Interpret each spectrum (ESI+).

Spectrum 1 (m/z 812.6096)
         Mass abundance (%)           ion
      184.073           100  C5H15NO4P+
      146.982            15
      628.535            13
      752.528             8
      629.539             7
      753.531             6
      606.554             5
      812.607             4 C46H87NO8P+ (precursor)
      185.077             3
      607.558             3
      627.532             3
      125.000             2
      207.998             2
Ion C46H87NO8P+, likely [M+H]+ of C46H86NO8P; structure open. Class: Glycerophospholipids. Observed at 3523 s.

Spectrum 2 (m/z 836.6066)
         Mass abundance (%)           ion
      146.982           100  C2H5NaO4P+
      653.547           100
      631.565            53
      184.073            36
      777.539            27 C43H79NaO8P+ (loss of C3H9N)
      654.553             6
      467.252             5 C23H41NaO6P+
      207.998             3
      632.571             3
      749.498             2
      293.283             2
      265.253             2    C18H33O+
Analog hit: PC 34:1 | [M+Na]+ | delta +54.0470 | +C4H6. (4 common, 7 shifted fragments) So [M+Na]+ of C46H88NO8P. The link is tentative. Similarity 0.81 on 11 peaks. Observed at 3564 s.

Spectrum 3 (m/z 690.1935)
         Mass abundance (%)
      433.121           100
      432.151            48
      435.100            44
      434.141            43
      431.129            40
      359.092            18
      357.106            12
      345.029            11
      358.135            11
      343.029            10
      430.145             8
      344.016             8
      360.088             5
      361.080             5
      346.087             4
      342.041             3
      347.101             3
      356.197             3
No confident match or formula. Observed at 3688 s.

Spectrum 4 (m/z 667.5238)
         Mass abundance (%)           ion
      667.527           100 C41H72NaO5+ (precursor)
      341.304            35   C21H41O3+
      383.255            13 C23H36NaO3+
      361.272             9
       95.085             7      C7H11+
      327.175             6
      327.228             6 C20H32NaO2+
      311.293             4   C20H39O2+
      299.180             4
      109.101             3      C8H13+
      121.101             3      C9H13+
      285.277             3   C18H37O2+
      203.179             3     C15H23+
      133.101             3     C10H13+
      119.085             3      C9H11+
      363.285             3 C21H40NaO3+
       97.101             2      C7H13+
       91.054             2       C7H7+
Tentative composition C41H72NaO5+. Observed at 3715 s.

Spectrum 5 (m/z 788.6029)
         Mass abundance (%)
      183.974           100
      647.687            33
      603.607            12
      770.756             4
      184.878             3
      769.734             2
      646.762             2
No annotation. Observed at 3796 s.

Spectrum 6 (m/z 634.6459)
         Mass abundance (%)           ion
      268.299           100    C18H38N+
      616.637            41 C42H82NO+ (loss of H2O)
      286.310            13   C18H40NO+
      265.272            10
      264.268             7    C18H34N+
      366.372             4
       97.101             3
      266.274             3
      349.346             3
      111.116             2
      283.282             2
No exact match. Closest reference: Cer 42:2;O2 ([M+H-H2O]+ 630.6184), shifted by +4.0313 (+H4). (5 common, 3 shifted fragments) Ion formula C42H84NO2+. Most simply four more hydrogens, position undetermined. The formula is firmer than the structure. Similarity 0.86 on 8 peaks. Observed at 3944 s.

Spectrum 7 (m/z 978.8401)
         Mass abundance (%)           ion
       95.085           100      C7H11+
      633.581            74   C41H77O4+
      109.101            66      C8H13+
      131.085            65     C10H11+
      121.101            55      C9H13+
       91.054            48       C7H7+
       93.069            46       C7H9+
       97.101            44      C7H13+
      117.070            38       C9H9+
      133.100            34     C10H13+
      171.117            33     C13H15+
      145.101            33     C11H13+
      135.117            32     C10H15+
      105.069            30       C8H9+
      119.085            26      C9H11+
      159.115            22
      107.085            21      C8H11+
      213.164            18     C16H21+
Tentative composition C63H112NO6+. Observed at 4305 s.

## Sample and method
Sample origin: Homo sapiens
Acquired on: LTQ Orbitrap Velos
Method: lipidomics, positive mode
Time: 3 hours
Material: Calu-3 2B4 cells
Treatment: MERS-CoV delta16 mutant infection
Dataset: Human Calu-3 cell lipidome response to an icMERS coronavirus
